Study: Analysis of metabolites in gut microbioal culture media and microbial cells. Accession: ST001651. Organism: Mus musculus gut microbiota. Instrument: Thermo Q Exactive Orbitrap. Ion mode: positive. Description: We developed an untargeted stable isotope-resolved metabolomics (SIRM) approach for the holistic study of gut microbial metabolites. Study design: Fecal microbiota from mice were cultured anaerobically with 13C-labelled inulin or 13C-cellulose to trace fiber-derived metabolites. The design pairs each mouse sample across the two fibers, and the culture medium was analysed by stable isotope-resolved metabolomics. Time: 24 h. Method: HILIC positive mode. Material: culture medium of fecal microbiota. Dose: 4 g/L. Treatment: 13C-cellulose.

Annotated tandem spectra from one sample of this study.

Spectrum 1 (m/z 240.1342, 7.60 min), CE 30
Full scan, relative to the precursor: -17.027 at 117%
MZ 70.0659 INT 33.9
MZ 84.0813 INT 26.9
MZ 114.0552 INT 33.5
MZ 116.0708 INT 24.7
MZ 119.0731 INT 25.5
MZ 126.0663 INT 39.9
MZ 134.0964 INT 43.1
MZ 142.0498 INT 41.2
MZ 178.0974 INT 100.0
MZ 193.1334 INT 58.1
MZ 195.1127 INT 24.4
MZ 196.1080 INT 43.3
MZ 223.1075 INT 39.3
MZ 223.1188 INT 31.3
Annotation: Ion formula probably C11H18N3O3+. Estimated probability 0.77.
Assigned peaks: 70.0659: C4H8N+ (C7H10N2O3 lost); 84.0813: C5H10N+ (C6H8N2O3 lost); 114.0552: C5H8NO2+ (C6H10N2O lost); 116.0708: C5H10NO2+ (C6H8N2O lost); 119.0731: C8H9N+•; 126.0663: C5H8N3O+ (C6H10O2 lost); 134.0964: C9H12N+ (C2H6N2O3 lost); 142.0498: C6H8NO3+ (C5H10N2 lost); 178.0974: C9H12N3O+ (C2H6O2 lost); 195.1127: C10H15N2O2+ (CH3NO lost); 196.1080: C9H14N3O2+ (C2H4O lost); 223.1075: C11H15N2O3+ (NH3 lost)

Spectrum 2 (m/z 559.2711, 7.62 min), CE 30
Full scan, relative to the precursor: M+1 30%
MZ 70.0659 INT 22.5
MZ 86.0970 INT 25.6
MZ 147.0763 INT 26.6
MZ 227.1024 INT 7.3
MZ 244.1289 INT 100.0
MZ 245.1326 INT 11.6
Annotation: Composition C23H39N6O10+; not identified further. Likely class: Polypeptides. Estimated probability 0.98.
Assigned peaks: 70.0659: C4H8N+; 86.0970: C5H12N+; 147.0763: C5H11N2O3+; 227.1024: C10H15N2O4+; 244.1289: C10H18N3O4+

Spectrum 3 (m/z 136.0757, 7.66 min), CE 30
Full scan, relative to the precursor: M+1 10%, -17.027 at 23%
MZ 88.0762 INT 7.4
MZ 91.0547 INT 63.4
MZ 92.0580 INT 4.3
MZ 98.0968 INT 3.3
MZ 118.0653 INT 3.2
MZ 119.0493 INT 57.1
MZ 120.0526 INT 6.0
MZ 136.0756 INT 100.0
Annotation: Composition C8H10NO+; not identified further. Estimated probability 1.00.
Assigned peaks: 91.0547: C7H7+ (CH3NO lost); 118.0653: C8H8N+ (H2O lost); 119.0493: C8H7O+ (NH3 lost); 136.0756: C8H10NO+ (precursor)

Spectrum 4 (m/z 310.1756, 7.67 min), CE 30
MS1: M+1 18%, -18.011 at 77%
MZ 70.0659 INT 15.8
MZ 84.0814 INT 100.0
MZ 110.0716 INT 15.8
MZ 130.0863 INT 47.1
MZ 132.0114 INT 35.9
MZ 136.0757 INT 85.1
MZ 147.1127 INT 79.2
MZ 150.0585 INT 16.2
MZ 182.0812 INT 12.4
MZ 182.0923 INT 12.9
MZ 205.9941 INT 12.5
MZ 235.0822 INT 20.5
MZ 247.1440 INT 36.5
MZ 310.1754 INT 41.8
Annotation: Ion C15H24N3O4+, likely [M+H]+ of C15H23N3O4; structure open. Likely class: Carboxylic acids and derivatives. Estimated probability 0.96.
Possible structures for C15H23N3O4 [M+H]+ (probability): tyrosyllysine, NCCCCC(NC(=O)C(N)Cc1ccc(O)cc1)C(=O)O 0.08; NC(CCCCNC(=O)C(N)Cc1ccc(O)cc1)C(=O)O (in silico) 0.05; something else 0.87
Assigned peaks: 70.0659: C4H8N+; 84.0814: C5H10N+; 110.0716: C5H8N3+; 130.0863: C6H12NO2+ (C9H12N2O2 lost); 136.0757: C8H10NO+ (C7H14N2O3 lost); 147.1127: C6H15N2O2+ (C9H9NO2 lost); 182.0812: C9H12NO3+ (C6H12N2O lost); 182.0923: C8H12N3O2+ (C7H12O2 lost); 247.1440: C14H19N2O2+ (CH5NO2 lost); 310.1754: C15H24N3O4+ (precursor)

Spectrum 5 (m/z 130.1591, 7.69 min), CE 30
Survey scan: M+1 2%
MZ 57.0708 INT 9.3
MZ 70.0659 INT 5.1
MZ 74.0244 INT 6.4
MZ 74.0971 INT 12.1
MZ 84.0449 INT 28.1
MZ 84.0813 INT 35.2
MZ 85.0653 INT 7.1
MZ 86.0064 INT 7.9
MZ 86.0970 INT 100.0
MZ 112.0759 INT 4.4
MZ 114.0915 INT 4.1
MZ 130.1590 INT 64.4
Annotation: Composition C8H20N+; not identified further. Likely class: Organonitrogen compounds. Estimated probability 0.98.
Assigned peaks: 57.0708: C4H9+ (C4H11N lost); 74.0971: C4H12N+ (C4H8 lost); 86.0970: C5H12N+ (C3H8 lost); 130.1590: C8H20N+ (precursor)

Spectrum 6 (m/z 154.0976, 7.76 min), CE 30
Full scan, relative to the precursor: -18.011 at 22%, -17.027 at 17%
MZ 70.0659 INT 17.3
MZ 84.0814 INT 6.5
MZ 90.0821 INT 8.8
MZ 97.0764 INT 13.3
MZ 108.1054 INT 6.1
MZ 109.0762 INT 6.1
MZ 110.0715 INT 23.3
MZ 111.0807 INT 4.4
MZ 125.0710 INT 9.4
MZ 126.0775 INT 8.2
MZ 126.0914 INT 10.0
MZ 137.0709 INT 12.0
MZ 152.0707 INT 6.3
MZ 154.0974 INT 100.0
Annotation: Ion C7H12N3O+, likely [M+H]+ of C7H11N3O; structure open. Estimated probability 0.83.
Assigned peaks: 70.0659: C4H8N+ (C3H4N2O lost); 84.0814: C5H10N+ (C2H2N2O lost); 97.0764: C5H9N2+ (C2H3NO lost); 109.0762: C6H9N2+ (CH3NO lost); 110.0715: C5H8N3+ (C2H4O lost); 125.0710: C6H9N2O+ (CH3N lost); 137.0709: C7H9N2O+ (NH3 lost); 154.0974: C7H12N3O+ (precursor)

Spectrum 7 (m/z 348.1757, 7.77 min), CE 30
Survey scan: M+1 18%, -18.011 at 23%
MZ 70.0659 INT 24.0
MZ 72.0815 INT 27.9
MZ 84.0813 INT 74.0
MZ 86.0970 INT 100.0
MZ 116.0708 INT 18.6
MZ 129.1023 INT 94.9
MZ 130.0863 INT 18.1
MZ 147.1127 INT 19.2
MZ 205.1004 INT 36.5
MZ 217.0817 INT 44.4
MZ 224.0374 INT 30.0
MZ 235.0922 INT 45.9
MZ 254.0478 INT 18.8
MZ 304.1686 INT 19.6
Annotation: Ion C14H26N3O7+, likely [M+H]+ of C14H25N3O7; structure open. Likely class: Carboxylic acids and derivatives. Estimated probability 0.91.
Assigned peaks: 70.0659: C4H8N+; 72.0815: C4H10N+; 84.0813: C5H10N+; 86.0970: C5H12N+; 116.0708: C5H10NO2+; 129.1023: C6H13N2O+; 130.0863: C6H12NO2+; 147.1127: C6H15N2O2+; 217.0817: C8H13N2O5+ (C6H13NO2 lost); 235.0922: C8H15N2O6+ (C6H11NO lost)

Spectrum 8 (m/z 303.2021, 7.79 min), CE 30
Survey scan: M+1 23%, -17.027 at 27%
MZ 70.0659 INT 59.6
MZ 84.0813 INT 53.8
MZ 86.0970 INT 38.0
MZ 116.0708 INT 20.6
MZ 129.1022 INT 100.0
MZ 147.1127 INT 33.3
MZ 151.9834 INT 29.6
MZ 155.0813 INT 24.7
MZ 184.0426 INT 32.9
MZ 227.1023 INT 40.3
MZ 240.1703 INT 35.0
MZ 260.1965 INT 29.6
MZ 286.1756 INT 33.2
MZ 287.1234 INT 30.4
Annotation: Composition C13H27N4O4+; not identified further. Estimated probability 0.97.
Assigned peaks: 70.0659: C4H8N+; 84.0813: C5H10N+; 86.0970: C5H12N+; 116.0708: C5H10NO2+ (C8H17N3O2 lost); 129.1022: C6H13N2O+ (C7H14N2O3 lost); 147.1127: C6H15N2O2+ (C7H12N2O2 lost); 155.0813: C7H11N2O2+ (C6H16N2O2 lost); 240.1703: C12H22N3O2+ (CH5NO2 lost); 260.1965: C12H26N3O3+ (HNCO lost); 286.1756: C13H24N3O4+ (NH3 lost)

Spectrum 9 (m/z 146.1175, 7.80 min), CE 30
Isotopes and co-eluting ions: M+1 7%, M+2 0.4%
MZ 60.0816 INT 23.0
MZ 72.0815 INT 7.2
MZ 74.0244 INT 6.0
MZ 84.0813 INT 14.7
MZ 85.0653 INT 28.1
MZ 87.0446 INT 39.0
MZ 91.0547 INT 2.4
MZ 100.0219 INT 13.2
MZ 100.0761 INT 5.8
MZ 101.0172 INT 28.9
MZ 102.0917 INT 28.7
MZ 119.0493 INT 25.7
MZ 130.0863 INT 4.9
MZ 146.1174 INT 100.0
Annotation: Composition C7H16NO2+; not identified further. Estimated probability 0.98.
Assigned peaks: 60.0816: C3H10N+ (C4H6O2 lost); 72.0815: C4H10N+ (C3H6O2 lost); 74.0244: C2H4NO2+ (C5H12 lost); 84.0813: C5H10N+ (C2H6O2 lost); 85.0653: C5H9O+ (C2H7NO lost); 87.0446: C4H7O2+ (C3H9N lost); 100.0761: C5H10NO+ (C2H6O lost); 102.0917: C5H12NO+ (C2H4O lost); 130.0863: C6H12NO2+ (CH4 lost); 146.1174: C7H16NO2+ (precursor)

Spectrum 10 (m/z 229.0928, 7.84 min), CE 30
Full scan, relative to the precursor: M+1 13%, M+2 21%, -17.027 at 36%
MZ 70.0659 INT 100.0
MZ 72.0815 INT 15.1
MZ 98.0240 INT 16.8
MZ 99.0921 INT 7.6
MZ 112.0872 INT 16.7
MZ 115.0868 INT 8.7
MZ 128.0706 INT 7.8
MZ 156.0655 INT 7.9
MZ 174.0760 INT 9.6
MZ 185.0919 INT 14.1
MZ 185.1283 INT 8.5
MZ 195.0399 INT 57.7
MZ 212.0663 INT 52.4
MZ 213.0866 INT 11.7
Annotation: Ion formula probably C8H13N4O4+. Estimated probability 0.65.
Assigned peaks: 70.0659: C4H8N+ (C4H5N3O4 lost); 72.0815: C4H10N+ (C4H3N3O4 lost); 98.0240: C4H4NO2+ (C4H9N3O2 lost); 99.0921: C5H11N2+ (C3H2N2O4 lost); 112.0872: C5H10N3+ (C3H3NO4 lost); 115.0868: C5H11N2O+ (C3H2N2O3 lost); 128.0706: C6H10NO2+ (C2H3N3O2 lost); 156.0655: C7H10NO3+ (CH3N3O lost); 174.0760: C7H12NO4+ (CHN3 lost); 212.0663: C8H10N3O4+ (NH3 lost)

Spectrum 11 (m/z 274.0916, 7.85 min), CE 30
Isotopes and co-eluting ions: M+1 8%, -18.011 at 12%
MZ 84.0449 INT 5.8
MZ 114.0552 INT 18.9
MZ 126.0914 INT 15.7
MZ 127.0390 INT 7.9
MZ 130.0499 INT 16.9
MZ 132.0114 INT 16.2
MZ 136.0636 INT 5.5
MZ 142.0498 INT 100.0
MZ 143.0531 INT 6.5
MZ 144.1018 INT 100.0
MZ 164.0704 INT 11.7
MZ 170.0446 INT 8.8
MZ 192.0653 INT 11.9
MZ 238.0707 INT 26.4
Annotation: Ion formula probably C11H16NO7+. Estimated probability 0.59.
Assigned peaks: 84.0449: C4H6NO+ (C7H10O6 lost); 114.0552: C5H8NO2+ (C6H8O5 lost); 126.0914: C7H12NO+ (C4H4O6 lost); 127.0390: C6H7O3+ (C5H9NO4 lost); 130.0499: C5H8NO3+ (C6H8O4 lost); 142.0498: C6H8NO3+ (C5H8O4 lost); 144.1018: C7H14NO2+ (C4H2O5 lost); 164.0704: C9H10NO2+ (C2H6O5 lost); 170.0446: C7H8NO4+ (C4H8O3 lost); 192.0653: C10H10NO3+ (CH6O4 lost); 238.0707: C11H12NO5+ (2 H2O lost)

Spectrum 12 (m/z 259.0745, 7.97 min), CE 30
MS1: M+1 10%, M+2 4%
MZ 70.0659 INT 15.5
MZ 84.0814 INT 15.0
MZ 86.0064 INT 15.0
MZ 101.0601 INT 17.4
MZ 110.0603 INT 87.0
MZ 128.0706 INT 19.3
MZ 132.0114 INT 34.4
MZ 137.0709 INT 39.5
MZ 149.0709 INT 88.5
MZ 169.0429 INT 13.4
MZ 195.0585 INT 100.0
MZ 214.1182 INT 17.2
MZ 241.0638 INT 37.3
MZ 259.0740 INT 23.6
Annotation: Ion formula probably C10H15N2O4S+. Estimated probability 0.82.
Assigned peaks: 70.0659: C4H8N+ (C6H7NO4S lost); 84.0814: C5H10N+ (C5H5NO4S lost); 86.0064: C3H4NS+ (C7H11NO4 lost); 101.0601: C5H9O2+ (C5H6N2O2S lost); 110.0603: C6H8NO+ (C4H7NO3S lost); 128.0706: C6H10NO2+ (C4H5NO2S lost); 132.0114: C4H6NO2S+ (C6H9NO2 lost); 137.0709: C7H9N2O+ (C3H6O3S lost); 149.0709: C8H9N2O+ (C2H6O3S lost); 169.0429: C7H9N2OS+ (C3H6O3 lost); 195.0585: C9H11N2OS+ (CH2O2 + H2O lost); 241.0638: C10H13N2O3S+ (H2O lost); 259.0740: C10H15N2O4S+ (precursor)

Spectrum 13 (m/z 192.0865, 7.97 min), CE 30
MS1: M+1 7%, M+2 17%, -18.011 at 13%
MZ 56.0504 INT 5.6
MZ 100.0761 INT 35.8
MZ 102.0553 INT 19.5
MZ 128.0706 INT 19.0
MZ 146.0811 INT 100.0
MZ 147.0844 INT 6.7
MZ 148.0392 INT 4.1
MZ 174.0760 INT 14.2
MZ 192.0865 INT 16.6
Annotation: Ion C7H14NO5+, likely [M+H]+ of C7H13NO5; structure open. Estimated probability 0.99.
Possible structures for C7H13NO5 [M+H]+ (probability): CC(NC(C(=O)O)C(C)O)C(=O)O 0.20; something else 0.80
Assigned peaks: 56.0504: C3H6N+ (C4H8O5 lost); 100.0761: C5H10NO+ (C2H4O4 lost); 102.0553: C4H8NO2+ (C3H6O3 lost); 128.0706: C6H10NO2+ (CH2O2 + H2O lost); 146.0811: C6H12NO3+ (CH2O2 lost); 174.0760: C7H12NO4+ (H2O lost); 192.0865: C7H14NO5+ (precursor)

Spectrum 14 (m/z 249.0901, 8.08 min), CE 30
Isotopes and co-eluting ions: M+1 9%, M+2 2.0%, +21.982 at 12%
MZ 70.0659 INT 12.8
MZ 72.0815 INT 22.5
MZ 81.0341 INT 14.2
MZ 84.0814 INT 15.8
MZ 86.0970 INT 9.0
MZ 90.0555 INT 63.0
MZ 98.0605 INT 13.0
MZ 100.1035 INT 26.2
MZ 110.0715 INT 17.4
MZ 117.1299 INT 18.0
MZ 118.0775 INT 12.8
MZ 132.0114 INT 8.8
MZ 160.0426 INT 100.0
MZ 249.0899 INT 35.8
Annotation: Best formula C9H16N2O4S as [M+H]+; not identified further.
Assigned peaks: 70.0659: C4H8N+ (C5H9NO4S lost); 72.0815: C4H10N+ (C5H7NO4S lost); 81.0341: C5H5O+ (C4H12N2O3S lost); 84.0814: C5H10N+ (C4H7NO4S lost); 86.0970: C5H12N+ (C4H5NO4S lost); 90.0555: C3H8NO2+ (C6H9NO2S lost); 98.0605: C5H8NO+ (C4H9NO3S lost); 118.0775: C9H10+•; 132.0114: C4H6NO2S+ (C5H11NO2 lost); 160.0426: C6H10NO2S+ (C3H7NO2 lost); 249.0899: C9H17N2O4S+ (precursor)

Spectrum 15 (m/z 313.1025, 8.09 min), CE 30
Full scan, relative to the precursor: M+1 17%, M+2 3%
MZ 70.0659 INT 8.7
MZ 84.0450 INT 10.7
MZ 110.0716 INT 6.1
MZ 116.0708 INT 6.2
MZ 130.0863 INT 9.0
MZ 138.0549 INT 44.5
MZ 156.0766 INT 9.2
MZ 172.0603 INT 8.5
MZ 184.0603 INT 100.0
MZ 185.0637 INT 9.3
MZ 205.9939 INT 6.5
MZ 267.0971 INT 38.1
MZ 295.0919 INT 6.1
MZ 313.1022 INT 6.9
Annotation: Ion C13H17N2O7+, likely [M+H]+ of C13H16N2O7; structure open. Likely class: Carboxylic acids and derivatives. Estimated probability 0.79.
Assigned peaks: 70.0659: C4H8N+; 84.0450: C4H6NO+; 116.0708: C5H10NO2+ (C8H7NO5 lost); 130.0863: C6H12NO2+ (C7H5NO5 lost); 138.0549: C7H8NO2+ (C6H9NO5 lost); 172.0603: C7H10NO4+ (C6H7NO3 lost); 184.0603: C8H10NO4+ (C5H7NO3 lost); 267.0971: C12H15N2O5+ (CH2O2 lost); 295.0919: C13H15N2O6+ (H2O lost); 313.1022: C13H17N2O7+ (precursor)

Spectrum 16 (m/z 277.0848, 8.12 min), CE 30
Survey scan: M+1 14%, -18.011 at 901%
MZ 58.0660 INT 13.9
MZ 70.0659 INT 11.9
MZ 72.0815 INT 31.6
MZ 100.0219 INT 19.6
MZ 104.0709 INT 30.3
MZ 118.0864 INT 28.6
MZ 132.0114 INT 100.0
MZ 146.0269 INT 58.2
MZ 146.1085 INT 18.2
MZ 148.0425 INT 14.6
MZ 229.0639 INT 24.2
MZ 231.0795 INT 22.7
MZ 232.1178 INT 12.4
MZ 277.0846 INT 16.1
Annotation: Ion C10H17N2O5S+, likely [M+H]+ of C10H16N2O5S; structure open. Likely class: Carboxylic acids and derivatives. Estimated probability 0.93.
Assigned peaks: 58.0660: C3H8N+; 70.0659: C4H8N+; 72.0815: C4H10N+; 100.0219: C4H6NS+ (C6H11NO5 lost); 104.0709: C4H10NO2+ (C6H7NO3S lost); 118.0864: C5H12NO2+ (C5H5NO3S lost); 132.0114: C4H6NO2S+ (C6H11NO3 lost); 146.0269: C5H8NO2S+ (C5H9NO3 lost); 148.0425: C5H10NO2S+ (C5H7NO3 lost); 229.0639: C9H13N2O3S+ (CH4O2 lost); 231.0795: C9H15N2O3S+ (CH2O2 lost); 277.0846: C10H17N2O5S+ (precursor)

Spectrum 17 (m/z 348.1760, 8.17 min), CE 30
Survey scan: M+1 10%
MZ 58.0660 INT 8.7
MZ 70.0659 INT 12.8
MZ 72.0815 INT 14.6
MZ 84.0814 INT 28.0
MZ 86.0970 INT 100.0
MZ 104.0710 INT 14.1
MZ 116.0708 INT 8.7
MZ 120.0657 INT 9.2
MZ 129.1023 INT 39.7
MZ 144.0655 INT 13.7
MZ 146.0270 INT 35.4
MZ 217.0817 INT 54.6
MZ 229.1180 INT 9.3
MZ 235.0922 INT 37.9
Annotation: Ion C14H26N3O7+, likely [M+H]+ of C14H25N3O7; structure open. Likely class: Carboxylic acids and derivatives. Estimated probability 0.97.
Assigned peaks: 58.0660: C3H8N+; 70.0659: C4H8N+; 72.0815: C4H10N+; 84.0814: C5H10N+; 86.0970: C5H12N+; 104.0710: C4H10NO2+; 116.0708: C5H10NO2+; 120.0657: C4H10NO3+; 129.1023: C6H13N2O+; 144.0655: C6H10NO3+; 217.0817: C8H13N2O5+ (C6H13NO2 lost); 229.1180: C10H17N2O4+ (C4H9NO3 lost); 235.0922: C8H15N2O6+ (C6H11NO lost)

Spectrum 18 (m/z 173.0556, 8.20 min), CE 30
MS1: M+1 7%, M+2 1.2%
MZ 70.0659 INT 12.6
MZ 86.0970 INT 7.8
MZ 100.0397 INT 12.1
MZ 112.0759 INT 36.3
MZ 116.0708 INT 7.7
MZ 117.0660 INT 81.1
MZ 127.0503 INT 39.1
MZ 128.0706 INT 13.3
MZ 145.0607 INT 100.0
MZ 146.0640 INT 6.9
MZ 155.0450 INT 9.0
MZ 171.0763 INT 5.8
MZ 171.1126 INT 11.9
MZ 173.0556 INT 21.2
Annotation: Composition C6H9N2O4+; not identified further. Estimated probability 0.97.
Assigned peaks: 70.0659: C4H8N+ (C2HNO4 lost); 100.0397: C4H6NO2+ (C2H3NO2 lost); 117.0660: C4H9N2O2+ (C2O2 lost); 127.0503: C5H7N2O2+ (CH2O2 lost); 145.0607: C5H9N2O3+ (CO lost); 155.0450: C6H7N2O3+ (H2O lost); 173.0556: C6H9N2O4+ (precursor)

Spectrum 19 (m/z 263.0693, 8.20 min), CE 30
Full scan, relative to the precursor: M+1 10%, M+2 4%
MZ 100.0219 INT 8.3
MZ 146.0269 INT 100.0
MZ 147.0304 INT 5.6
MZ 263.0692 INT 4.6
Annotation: Ion C9H15N2O5S+, likely [M+H]+ of C9H14N2O5S; structure open. Likely class: Carboxylic acids and derivatives. Estimated probability 0.99.
Possible structures for C9H14N2O5S [M+H]+ (probability): CC(NC(=O)C1(C)NC(C(=O)O)CS1)C(=O)O (in silico) 0.19; something else 0.81
Assigned peaks: 100.0219: C4H6NS+ (C5H9NO5 lost); 146.0269: C5H8NO2S+ (C4H7NO3 lost); 263.0692: C9H15N2O5S+ (precursor)

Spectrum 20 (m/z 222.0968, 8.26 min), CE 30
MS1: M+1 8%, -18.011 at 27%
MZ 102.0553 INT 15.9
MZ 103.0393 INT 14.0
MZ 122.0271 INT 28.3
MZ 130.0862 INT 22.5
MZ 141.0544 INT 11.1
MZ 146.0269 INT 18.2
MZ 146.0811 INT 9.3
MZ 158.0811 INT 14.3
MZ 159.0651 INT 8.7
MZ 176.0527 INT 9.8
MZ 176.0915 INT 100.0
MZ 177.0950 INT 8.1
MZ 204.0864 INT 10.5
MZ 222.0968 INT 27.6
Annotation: Ion C8H16NO6+, likely [M+H]+ of C8H15NO6; structure open. Likely class: Carboxylic acids and derivatives. Estimated probability 0.99.
Assigned peaks: 102.0553: C4H8NO2+ (C4H8O4 lost); 103.0393: C4H7O3+ (C4H9NO3 lost); 130.0862: C6H12NO2+ (C2H4O4 lost); 141.0544: C7H9O3+ (CH7NO3 lost); 146.0811: C6H12NO3+ (C2H4O3 lost); 158.0811: C7H12NO3+ (CH2O2 + H2O lost); 159.0651: C7H11O4+ (CH5NO2 lost); 176.0915: C7H14NO4+ (CH2O2 lost); 204.0864: C8H14NO5+ (H2O lost); 222.0968: C8H16NO6+ (precursor)

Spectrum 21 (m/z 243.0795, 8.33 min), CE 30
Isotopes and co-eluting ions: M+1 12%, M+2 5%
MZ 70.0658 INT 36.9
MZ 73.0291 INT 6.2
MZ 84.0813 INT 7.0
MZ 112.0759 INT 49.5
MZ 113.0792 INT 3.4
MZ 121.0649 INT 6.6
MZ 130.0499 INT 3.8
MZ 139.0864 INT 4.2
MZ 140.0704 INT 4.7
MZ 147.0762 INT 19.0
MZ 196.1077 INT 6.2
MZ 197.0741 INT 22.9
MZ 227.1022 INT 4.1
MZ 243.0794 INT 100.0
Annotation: Ion formula probably C10H15N2O3S+. Likely class: Carboxylic acids and derivatives. Estimated probability 0.89.
Assigned peaks: 70.0658: C4H8N+ (C6H7NO3S lost); 73.0291: C3H5O2+ (C7H10N2OS lost); 84.0813: C5H10N+ (C5H5NO3S lost); 112.0759: C6H10NO+ (C4H5NO2S lost); 121.0649: C8H9O+ (C2H6N2O2S lost); 130.0499: C5H8NO3+ (C5H7NS lost); 139.0864: C7H11N2O+ (C3H4O2S lost); 140.0704: C7H10NO2+ (C3H5NOS lost); 147.0762: C5H11N2O3+ (C5H4S lost); 197.0741: C9H13N2OS+ (CH2O2 lost); 243.0794: C10H15N2O3S+ (precursor)

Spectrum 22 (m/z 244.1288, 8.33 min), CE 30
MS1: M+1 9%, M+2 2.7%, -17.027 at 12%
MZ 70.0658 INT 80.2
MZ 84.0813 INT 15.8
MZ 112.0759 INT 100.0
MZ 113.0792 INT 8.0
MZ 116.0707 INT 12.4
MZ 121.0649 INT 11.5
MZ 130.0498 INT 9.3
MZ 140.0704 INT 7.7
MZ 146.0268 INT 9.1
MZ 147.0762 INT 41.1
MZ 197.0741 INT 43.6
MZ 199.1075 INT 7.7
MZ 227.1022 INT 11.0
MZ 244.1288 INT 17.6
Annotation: Composition C10H18N3O4+; not identified further. Estimated probability 1.00.
Assigned peaks: 70.0658: C4H8N+ (C6H10N2O4 lost); 84.0813: C5H10N+ (C5H8N2O4 lost); 112.0759: C6H10NO+ (C4H8N2O3 lost); 116.0707: C5H10NO2+ (C5H8N2O2 lost); 121.0649: C8H9O+ (C2H9N3O3 lost); 130.0498: C5H8NO3+ (C5H10N2O lost); 140.0704: C7H10NO2+ (C3H8N2O2 lost); 147.0762: C5H11N2O3+ (C5H7NO lost); 199.1075: C9H15N2O3+ (CH3NO lost); 227.1022: C10H15N2O4+ (NH3 lost); 244.1288: C10H18N3O4+ (precursor)

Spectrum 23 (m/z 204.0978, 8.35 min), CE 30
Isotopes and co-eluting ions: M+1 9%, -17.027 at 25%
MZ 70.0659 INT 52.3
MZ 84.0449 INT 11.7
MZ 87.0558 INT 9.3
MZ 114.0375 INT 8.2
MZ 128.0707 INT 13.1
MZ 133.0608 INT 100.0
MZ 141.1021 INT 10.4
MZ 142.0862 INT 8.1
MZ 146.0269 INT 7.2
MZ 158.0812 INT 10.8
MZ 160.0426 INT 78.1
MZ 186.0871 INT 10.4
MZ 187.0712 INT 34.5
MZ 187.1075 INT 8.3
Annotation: Ion C7H14N3O4+, likely [M+H]+ of C7H13N3O4; structure open. Likely class: Carboxylic acids and derivatives. Estimated probability 0.94.
Possible structures for C7H13N3O4 [M+H]+ (probability): ala-asn, CC(N)C(=O)NC(CC(N)=O)C(=O)O 0.10; something else 0.90
Assigned peaks: 70.0659: C4H8N+ (C3H6N2O4 lost); 84.0449: C4H6NO+ (C3H8N2O3 lost); 87.0558: C3H7N2O+ (C4H7NO3 lost); 128.0707: C6H10NO2+ (CH4N2O2 lost); 133.0608: C4H9N2O3+ (C3H5NO lost); 186.0871: C7H12N3O3+ (H2O lost); 187.0712: C7H11N2O4+ (NH3 lost)

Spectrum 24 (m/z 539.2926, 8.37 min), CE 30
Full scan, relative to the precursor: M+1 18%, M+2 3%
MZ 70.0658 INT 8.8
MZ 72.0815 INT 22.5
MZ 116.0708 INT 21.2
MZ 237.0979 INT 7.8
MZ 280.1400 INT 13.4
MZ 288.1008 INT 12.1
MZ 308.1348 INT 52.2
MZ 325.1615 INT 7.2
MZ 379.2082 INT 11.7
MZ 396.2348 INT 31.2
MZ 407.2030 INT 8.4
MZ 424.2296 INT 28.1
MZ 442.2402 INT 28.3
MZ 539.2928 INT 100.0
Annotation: Level 4: C23H38N8O7 | [M+H]+.
Assigned peaks: 70.0658: C4H8N+; 72.0815: C4H10N+; 116.0708: C5H10NO2+; 308.1348: C13H18N5O4+; 325.1615: C13H21N6O4+; 379.2082: C17H27N6O4+ (C6H12N2O3 lost); 396.2348: C17H30N7O4+ (C6H9NO3 lost); 424.2296: C18H30N7O5+ (C5H9NO2 lost); 442.2402: C18H32N7O6+ (C5H7NO lost); 539.2928: C23H39N8O7+ (precursor)

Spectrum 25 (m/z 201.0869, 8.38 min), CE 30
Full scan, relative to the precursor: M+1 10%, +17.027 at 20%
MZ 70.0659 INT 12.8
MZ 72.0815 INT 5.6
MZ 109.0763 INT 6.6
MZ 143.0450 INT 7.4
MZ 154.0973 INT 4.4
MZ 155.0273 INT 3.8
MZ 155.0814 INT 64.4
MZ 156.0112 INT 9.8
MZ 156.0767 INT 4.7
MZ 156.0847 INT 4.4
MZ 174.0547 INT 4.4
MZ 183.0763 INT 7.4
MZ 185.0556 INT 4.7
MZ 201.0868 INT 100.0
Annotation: Composition C8H13N2O4+; not identified further. Likely class: Carboxylic acids and derivatives. Estimated probability 1.00.
Assigned peaks: 70.0659: C4H8N+ (C4H5NO4 lost); 72.0815: C4H10N+ (C4H3NO4 lost); 109.0763: C6H9N2+ (C2H4O4 lost); 143.0450: C5H7N2O3+ (C3H6O lost); 155.0814: C7H11N2O2+ (CH2O2 lost); 183.0763: C8H11N2O3+ (H2O lost); 185.0556: C7H9N2O4+ (CH4 lost); 201.0868: C8H13N2O4+ (precursor)

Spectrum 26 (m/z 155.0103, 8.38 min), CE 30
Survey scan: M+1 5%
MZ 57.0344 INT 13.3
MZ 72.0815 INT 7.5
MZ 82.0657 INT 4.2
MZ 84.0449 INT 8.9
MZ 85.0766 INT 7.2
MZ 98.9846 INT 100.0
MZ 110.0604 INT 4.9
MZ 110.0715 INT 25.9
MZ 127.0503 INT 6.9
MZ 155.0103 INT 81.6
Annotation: Composition C3H8O5P+; not identified further. Estimated probability 0.98.
Assigned peaks: 57.0344: C3H5O+ (H3PO4 lost); 98.9846: H4O4P+ (C3H4O lost); 155.0103: C3H8O5P+ (precursor)

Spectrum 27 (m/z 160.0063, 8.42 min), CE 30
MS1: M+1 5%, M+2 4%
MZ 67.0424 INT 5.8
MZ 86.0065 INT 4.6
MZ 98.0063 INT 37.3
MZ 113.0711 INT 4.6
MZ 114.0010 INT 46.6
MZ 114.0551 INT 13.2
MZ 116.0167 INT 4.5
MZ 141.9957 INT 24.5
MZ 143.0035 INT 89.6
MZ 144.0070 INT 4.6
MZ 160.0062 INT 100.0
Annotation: Composition C5H6NO3S+; not identified further. Estimated probability 0.99.
Assigned peaks: 86.0065: C3H4NS+ (C2H2O3 lost); 98.0063: C4H4NS+ (CH2O3 lost); 114.0010: C4H4NOS+ (CH2O2 lost); 116.0167: C4H6NOS+ (CO2 lost); 141.9957: C5H4NO2S+ (H2O lost); 143.0035: C5H5NO2S+•; 160.0062: C5H6NO3S+ (precursor)

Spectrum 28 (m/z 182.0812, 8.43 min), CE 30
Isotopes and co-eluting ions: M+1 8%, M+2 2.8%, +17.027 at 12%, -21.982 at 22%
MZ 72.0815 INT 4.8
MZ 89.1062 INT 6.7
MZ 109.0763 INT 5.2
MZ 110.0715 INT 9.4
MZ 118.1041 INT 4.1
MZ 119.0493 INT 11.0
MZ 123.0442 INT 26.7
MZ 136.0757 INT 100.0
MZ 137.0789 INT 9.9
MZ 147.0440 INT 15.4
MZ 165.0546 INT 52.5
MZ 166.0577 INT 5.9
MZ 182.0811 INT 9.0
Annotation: Formula C9H11NO3, ion [M+H]+. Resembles Tyrosine (Oc1ccc(CC(N)C(=O)O)cc1) but not peak for peak; possibly an isomer.
Assigned peaks: 119.0493: C8H7O+ (CH5NO2 lost); 123.0442: C7H7O2+ (C2H5NO lost); 136.0757: C8H10NO+ (CH2O2 lost); 147.0440: C9H7O2+ (H2O + NH3 lost); 165.0546: C9H9O3+ (NH3 lost); 182.0811: C9H12NO3+ (precursor)

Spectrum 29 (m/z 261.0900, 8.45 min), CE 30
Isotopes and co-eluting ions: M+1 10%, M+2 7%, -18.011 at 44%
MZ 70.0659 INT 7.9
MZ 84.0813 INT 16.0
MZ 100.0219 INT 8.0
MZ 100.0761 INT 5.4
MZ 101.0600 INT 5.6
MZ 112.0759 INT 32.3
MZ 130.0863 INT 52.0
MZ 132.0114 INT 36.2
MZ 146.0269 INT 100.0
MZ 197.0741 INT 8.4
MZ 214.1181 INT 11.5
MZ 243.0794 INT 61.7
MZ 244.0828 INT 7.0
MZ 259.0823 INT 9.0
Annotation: Ion C10H17N2O4S+, likely [M+H]+ of C10H16N2O4S; structure open. Likely class: Carboxylic acids and derivatives. Estimated probability 0.88.
Assigned peaks: 70.0659: C4H8N+ (C6H9NO4S lost); 84.0813: C5H10N+ (C5H7NO4S lost); 100.0219: C4H6NS+ (C6H11NO4 lost); 100.0761: C5H10NO+ (C5H7NO3S lost); 101.0600: C5H9O2+ (C5H8N2O2S lost); 112.0759: C6H10NO+ (C4H7NO3S lost); 130.0863: C6H12NO2+ (C4H5NO2S lost); 132.0114: C4H6NO2S+ (C6H11NO2 lost); 146.0269: C5H8NO2S+ (C5H9NO2 lost); 197.0741: C9H13N2OS+ (CH2O2 + H2O lost); 243.0794: C10H15N2O3S+ (H2O lost)

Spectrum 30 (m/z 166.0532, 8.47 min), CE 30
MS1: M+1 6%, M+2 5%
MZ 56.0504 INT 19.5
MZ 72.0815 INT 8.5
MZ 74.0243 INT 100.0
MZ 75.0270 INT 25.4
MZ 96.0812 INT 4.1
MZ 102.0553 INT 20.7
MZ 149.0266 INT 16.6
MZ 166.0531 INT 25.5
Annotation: Putatively Methionine sulfoxide (C5H11NO3S, [M+H]+): CS(=O)CCC(N)C(=O)O. Belongs to Carboxylic acids and derivatives.
Assigned peaks: 56.0504: C3H6N+ (C2H6O3S lost); 74.0243: C2H4NO2+ (C3H8OS lost); 102.0553: C4H8NO2+ (*CCC(N)C(=O)O); 149.0266: C5H9O3S+ (NH3 lost); 166.0531: C5H12NO3S+ (precursor)

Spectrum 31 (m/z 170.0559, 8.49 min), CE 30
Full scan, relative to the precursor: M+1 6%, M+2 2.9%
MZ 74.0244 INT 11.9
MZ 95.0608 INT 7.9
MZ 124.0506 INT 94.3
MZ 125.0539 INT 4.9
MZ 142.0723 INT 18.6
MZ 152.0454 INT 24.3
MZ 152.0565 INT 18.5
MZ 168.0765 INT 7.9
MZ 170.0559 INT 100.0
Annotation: Ion C6H8N3O3+, likely [M+H]+ of C6H7N3O3; structure open. Estimated probability 0.93.
Assigned peaks: 74.0244: C2H4NO2+ (C4H4N2O lost); 95.0608: C5H7N2+ (CHNO3 lost); 124.0506: C5H6N3O+ (CH2O2 lost); 152.0454: C6H6N3O2+ (H2O lost); 170.0559: C6H8N3O3+ (precursor)

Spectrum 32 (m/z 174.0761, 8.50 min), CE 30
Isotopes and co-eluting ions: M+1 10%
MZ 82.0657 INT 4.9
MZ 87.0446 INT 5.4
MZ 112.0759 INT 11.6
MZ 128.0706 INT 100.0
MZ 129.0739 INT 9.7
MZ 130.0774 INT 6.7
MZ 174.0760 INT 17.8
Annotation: Ion C7H12NO4+, likely [M+H]+ of C7H11NO4; structure open. Likely class: Carboxylic acids and derivatives. Estimated probability 0.94.
Assigned peaks: 82.0657: C5H8N+ (C2H4O4 lost); 87.0446: C4H7O2+ (C3H5NO2 lost); 112.0759: C6H10NO+ (CH2O3 lost); 128.0706: C6H10NO2+ (CH2O2 lost); 174.0760: C7H12NO4+ (precursor)

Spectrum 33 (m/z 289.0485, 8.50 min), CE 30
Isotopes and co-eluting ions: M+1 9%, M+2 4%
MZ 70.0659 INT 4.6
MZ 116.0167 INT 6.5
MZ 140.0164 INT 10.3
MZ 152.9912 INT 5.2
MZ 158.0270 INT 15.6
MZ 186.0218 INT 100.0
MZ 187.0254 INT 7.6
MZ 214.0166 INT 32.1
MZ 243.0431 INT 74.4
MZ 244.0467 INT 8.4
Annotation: Ion C10H13N2O6S+, likely [M+H]+ of C10H12N2O6S; structure open. Likely class: Carboxylic acids and derivatives. Estimated probability 0.89.
Assigned peaks: 70.0659: C4H8N+; 116.0167: C4H6NOS+ (C6H7NO5 lost); 140.0164: C6H6NOS+ (C4H7NO5 lost); 158.0270: C6H8NO2S+ (C4H5NO4 lost); 186.0218: C7H8NO3S+ (C3H5NO3 lost); 214.0166: C8H8NO4S+ (C2H5NO2 lost); 243.0431: C9H11N2O4S+ (CH2O2 lost)
